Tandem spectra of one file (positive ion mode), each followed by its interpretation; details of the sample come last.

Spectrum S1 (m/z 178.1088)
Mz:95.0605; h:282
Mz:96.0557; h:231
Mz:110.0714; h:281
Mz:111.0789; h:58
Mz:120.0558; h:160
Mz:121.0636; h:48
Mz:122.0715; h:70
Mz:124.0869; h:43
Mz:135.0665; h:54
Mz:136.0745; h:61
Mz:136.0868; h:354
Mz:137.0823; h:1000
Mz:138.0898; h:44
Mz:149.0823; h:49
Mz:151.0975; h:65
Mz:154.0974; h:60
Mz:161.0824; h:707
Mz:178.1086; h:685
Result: The ion is C8H12N5+. Retention time: 12.8 min.
Assigned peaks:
- 95.0605 C5H7N2+ (loss of C3H5N3)
- 96.0557 C4H6N3+ (loss of C4H6N2)
- 110.0714 C5H8N3+ (loss of C3H4N2)
- 120.0558 C6H6N3+ (loss of C2H6N2)
- 122.0715 C6H8N3+ (loss of C2H4N2)
- 124.0869 C6H10N3+ (loss of C2H2N2)
- 135.0665 C6H7N4+ (loss of C2H5N)
- 136.0868 C7H10N3+ (loss of CH2N2)
- 137.0823 C6H9N4+ (loss of C2H3N)
- 149.0823 C7H9N4+ (loss of CH3N)
- 151.0975 C7H11N4+ (loss of HCN)
- 161.0824 C8H9N4+ (loss of NH3)
- 178.1086 C8H12N5+ (precursor)

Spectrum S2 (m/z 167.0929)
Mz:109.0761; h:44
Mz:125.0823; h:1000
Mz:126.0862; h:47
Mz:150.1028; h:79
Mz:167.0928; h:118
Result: Likely formula C7H10N4O ([M+H]+, ion C7H11N4O+). Class: Organonitrogen compounds. Retention time: 12.9 min.
Possible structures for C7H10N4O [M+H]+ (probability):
- CC(=O)Nc1nc(C)nc(C)n1 (in silico) (0.06)
- CC(=O)Nc1nnc(C)c(C)n1 (in silico) (0.05)
- N-[6-(methylamino)pyrimidin-4-yl]acetamide, CNc1cc(NC(C)=O)ncn1 (0.04)
- not listed (0.85)
Assigned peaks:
- 109.0761 C6H9N2+ (loss of CH2N2O)
- 125.0823 C5H9N4+ (loss of C2H2O)
- 167.0928 C7H11N4O+ (precursor)

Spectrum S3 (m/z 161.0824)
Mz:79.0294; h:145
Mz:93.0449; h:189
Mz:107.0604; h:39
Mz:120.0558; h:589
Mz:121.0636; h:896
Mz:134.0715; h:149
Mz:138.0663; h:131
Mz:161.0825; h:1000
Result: The ion is C8H9N4+. Retention time: 12.7 min.
Assigned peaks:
- 79.0294 C4H3N2+ (loss of C4H6N2)
- 93.0449 C5H5N2+ (loss of C3H4N2)
- 107.0604 C6H7N2+ (loss of C2H2N2)
- 120.0558 C6H6N3+ (loss of C2H3N)
- 121.0636 C6H7N3+•
- 134.0715 C7H8N3+ (loss of HCN)
- 161.0825 C8H9N4+ (precursor)

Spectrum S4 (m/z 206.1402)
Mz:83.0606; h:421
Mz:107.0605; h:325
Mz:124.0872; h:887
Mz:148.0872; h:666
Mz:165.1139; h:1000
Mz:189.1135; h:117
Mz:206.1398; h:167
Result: The ion is C10H16N5+. Retention time: 13.1 min.
Assigned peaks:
- 83.0606 C4H7N2+ (loss of C6H9N3)
- 107.0605 C6H7N2+ (loss of C4H9N3)
- 124.0872 C6H10N3+ (loss of C4H6N2)
- 148.0872 C8H10N3+ (loss of C2H6N2)
- 165.1139 C8H13N4+ (loss of C2H3N)
- 189.1135 C10H13N4+ (loss of NH3)
- 206.1398 C10H16N5+ (precursor)

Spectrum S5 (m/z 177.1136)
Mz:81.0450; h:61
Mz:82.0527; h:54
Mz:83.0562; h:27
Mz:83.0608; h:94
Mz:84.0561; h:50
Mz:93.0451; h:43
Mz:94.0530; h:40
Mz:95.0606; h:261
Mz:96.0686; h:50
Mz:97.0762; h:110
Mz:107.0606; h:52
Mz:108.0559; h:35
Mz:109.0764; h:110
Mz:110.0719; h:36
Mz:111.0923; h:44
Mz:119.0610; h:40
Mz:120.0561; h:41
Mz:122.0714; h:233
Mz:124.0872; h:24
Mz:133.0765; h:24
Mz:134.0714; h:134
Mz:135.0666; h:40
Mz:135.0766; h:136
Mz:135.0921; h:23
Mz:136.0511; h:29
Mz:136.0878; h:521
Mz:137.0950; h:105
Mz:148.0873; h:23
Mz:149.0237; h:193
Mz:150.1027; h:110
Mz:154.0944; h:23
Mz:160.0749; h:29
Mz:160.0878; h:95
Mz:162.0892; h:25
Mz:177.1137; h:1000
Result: The ion is C9H13N4+. Retention time: 12.7 min.
Assigned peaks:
- 81.0450 C4H5N2+ (loss of C5H8N2)
- 83.0608 C4H7N2+ (loss of C5H6N2)
- 84.0561 C3H6N3+ (loss of C6H7N)
- 93.0451 C5H5N2+ (loss of C4H8N2)
- 95.0606 C5H7N2+ (loss of C4H6N2)
- 97.0762 C5H9N2+ (loss of C4H4N2)
- 107.0606 C6H7N2+ (loss of C3H6N2)
- 108.0559 C5H6N3+ (loss of C4H7N)
- 109.0764 C6H9N2+ (loss of C3H4N2)
- 110.0719 C5H8N3+ (loss of C4H5N)
- 111.0923 C6H11N2+ (loss of C3H2N2)
- 119.0610 C7H7N2+ (loss of C2H6N2)
- 120.0561 C6H6N3+ (loss of C3H7N)
- 122.0714 C6H8N3+ (loss of C3H5N)
- 124.0872 C6H10N3+ (loss of C3H3N)
- 133.0765 C8H9N2+ (loss of CH4N2)
- 134.0714 C7H8N3+ (loss of C2H5N)
- 135.0666 C6H7N4+ (loss of C3H6)
- 135.0921 C8H11N2+ (loss of CH2N2)
- 136.0878 C7H10N3+ (loss of C2H3N)
- 137.0950 C7H11N3+•
- 148.0873 C8H10N3+ (loss of CH3N)
- 150.1027 C8H12N3+ (loss of HCN)
- 160.0878 C9H10N3+ (loss of NH3)
- 177.1137 C9H13N4+ (precursor)

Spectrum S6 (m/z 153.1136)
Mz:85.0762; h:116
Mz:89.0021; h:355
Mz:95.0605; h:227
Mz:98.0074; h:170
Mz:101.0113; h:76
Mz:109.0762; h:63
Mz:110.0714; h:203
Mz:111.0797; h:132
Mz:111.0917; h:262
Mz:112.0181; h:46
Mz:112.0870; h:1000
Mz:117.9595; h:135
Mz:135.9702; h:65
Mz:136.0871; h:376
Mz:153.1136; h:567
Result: The ion is C7H13N4+. Retention time: 12.7 min.
Assigned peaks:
- 85.0762 C4H9N2+ (loss of C3H4N2)
- 95.0605 C5H7N2+ (loss of C2H6N2)
- 109.0762 C6H9N2+ (loss of CH4N2)
- 110.0714 C5H8N3+ (loss of C2H5N)
- 111.0917 C6H11N2+ (loss of CH2N2)
- 112.0870 C5H10N3+ (loss of C2H3N)
- 136.0871 C7H10N3+ (loss of NH3)
- 153.1136 C7H13N4+ (precursor)

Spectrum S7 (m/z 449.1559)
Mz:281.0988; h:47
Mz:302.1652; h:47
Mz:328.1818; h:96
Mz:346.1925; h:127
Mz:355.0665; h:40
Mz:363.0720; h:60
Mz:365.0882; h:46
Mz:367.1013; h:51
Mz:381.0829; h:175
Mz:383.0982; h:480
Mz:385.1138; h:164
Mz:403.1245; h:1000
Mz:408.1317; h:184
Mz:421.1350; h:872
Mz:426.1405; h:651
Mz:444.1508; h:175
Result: No annotation. Retention time: 13.1 min.

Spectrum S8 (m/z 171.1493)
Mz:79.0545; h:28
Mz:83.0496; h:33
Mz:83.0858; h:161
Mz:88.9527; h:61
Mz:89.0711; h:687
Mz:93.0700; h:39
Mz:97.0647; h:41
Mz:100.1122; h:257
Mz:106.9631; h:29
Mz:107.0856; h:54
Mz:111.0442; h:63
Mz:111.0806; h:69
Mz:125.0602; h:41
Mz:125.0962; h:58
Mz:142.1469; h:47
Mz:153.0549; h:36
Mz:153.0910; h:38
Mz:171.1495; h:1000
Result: Likely formula C9H18N2O ([M+H]+, ion C9H19N2O+). Retention time: 13.7 min.
Assigned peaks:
- 79.0545 C6H7+ (loss of C3H12N2O)
- 83.0496 C5H7O+ (loss of C4H12N2)
- 83.0858 C6H11+ (loss of C3H8N2O)
- 89.0711 C3H9N2O+ (loss of C6H10)
- 93.0700 C7H9+ (loss of C2H10N2O)
- 97.0647 C6H9O+ (loss of C3H10N2)
- 100.1122 C6H14N+ (loss of C3H5NO)
- 107.0856 C8H11+ (loss of CH8N2O)
- 111.0806 C7H11O+ (loss of C2H8N2)
- 125.0962 C8H13O+ (loss of CH6N2)
- 171.1495 C9H19N2O+ (precursor)

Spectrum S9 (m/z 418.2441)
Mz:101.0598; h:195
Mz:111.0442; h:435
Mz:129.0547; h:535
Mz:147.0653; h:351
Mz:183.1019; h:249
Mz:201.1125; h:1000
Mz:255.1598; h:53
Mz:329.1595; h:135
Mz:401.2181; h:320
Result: Tentative: (AA-BD)2 cylic (C20H32O8, [M+NH4]+), O=C1CCCCC(=O)OCCCCOC(=O)CCCCC(=O)OCCCCO1, or a close isomer. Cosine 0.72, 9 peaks. Retention time: 13.5 min.
Assigned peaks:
- 101.0598 C5H9O2+
- 111.0442 C6H7O2+
- 129.0547 C6H9O3+
- 147.0653 C6H11O4+
- 183.1019 C10H15O3+
- 201.1125 C10H17O4+
- 255.1598 C14H23O4+ (loss of C6H13NO4)
- 401.2181 C20H33O8+ (loss of NH3)

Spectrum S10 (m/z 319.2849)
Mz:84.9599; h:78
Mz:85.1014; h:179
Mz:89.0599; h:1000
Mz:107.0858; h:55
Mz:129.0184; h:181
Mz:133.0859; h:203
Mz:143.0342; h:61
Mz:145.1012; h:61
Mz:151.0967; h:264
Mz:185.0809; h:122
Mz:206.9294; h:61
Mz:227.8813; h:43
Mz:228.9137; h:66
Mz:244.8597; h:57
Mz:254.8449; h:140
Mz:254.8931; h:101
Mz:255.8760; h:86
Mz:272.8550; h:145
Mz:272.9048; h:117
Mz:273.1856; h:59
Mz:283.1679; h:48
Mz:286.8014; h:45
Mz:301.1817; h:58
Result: The ion is C18H39O4+. Retention time: 13.2 min.
Possible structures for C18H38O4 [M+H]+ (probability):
- Triethylene Glycol Monododecyl Ether, CCCCCCCCCCCCOCCOCCOCCO (0.17)
- not listed (0.83)
Assigned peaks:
- 85.1014 C6H13+
- 107.0858 C8H11+
- 151.0967 C6H15O4+ (loss of C12H24)

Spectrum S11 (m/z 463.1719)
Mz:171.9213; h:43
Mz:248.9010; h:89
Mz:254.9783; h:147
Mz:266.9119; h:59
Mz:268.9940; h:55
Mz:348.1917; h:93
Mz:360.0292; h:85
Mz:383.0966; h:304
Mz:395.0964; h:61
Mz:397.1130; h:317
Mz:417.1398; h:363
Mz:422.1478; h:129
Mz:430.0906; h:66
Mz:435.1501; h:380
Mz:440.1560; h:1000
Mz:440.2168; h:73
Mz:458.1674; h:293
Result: Unassigned. Retention time: 13.2 min.

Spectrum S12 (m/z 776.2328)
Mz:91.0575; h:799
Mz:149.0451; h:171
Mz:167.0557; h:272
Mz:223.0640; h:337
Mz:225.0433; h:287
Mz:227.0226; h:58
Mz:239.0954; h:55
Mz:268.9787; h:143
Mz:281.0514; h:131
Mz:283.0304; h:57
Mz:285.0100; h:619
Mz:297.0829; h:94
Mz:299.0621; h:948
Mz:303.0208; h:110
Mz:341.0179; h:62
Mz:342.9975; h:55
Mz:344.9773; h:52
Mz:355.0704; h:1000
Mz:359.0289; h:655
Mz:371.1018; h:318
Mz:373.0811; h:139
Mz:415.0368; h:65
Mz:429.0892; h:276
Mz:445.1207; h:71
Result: No confident match or formula. Retention time: 12.8 min.

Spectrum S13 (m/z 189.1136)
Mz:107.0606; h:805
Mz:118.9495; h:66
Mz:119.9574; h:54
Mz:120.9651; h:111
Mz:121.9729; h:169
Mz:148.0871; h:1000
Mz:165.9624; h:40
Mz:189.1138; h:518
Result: The ion is C10H13N4+. Retention time: 13.0 min.
Assigned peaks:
- 107.0606 C6H7N2+ (loss of C4H6N2)
- 148.0871 C8H10N3+ (loss of C2H3N)
- 189.1138 C10H13N4+ (precursor)

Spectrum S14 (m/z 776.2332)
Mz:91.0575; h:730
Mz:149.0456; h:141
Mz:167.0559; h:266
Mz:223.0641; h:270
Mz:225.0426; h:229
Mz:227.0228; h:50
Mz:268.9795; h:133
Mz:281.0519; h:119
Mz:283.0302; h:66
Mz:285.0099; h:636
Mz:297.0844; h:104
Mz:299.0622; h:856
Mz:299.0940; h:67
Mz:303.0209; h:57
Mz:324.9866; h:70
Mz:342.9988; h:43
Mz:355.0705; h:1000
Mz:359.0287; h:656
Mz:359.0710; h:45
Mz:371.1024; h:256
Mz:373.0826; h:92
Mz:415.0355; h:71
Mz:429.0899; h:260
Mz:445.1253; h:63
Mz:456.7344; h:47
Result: No confident match or formula. Retention time: 12.9 min.

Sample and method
Source given for the study: environmental samples
Acquired on: Q Exactive
Study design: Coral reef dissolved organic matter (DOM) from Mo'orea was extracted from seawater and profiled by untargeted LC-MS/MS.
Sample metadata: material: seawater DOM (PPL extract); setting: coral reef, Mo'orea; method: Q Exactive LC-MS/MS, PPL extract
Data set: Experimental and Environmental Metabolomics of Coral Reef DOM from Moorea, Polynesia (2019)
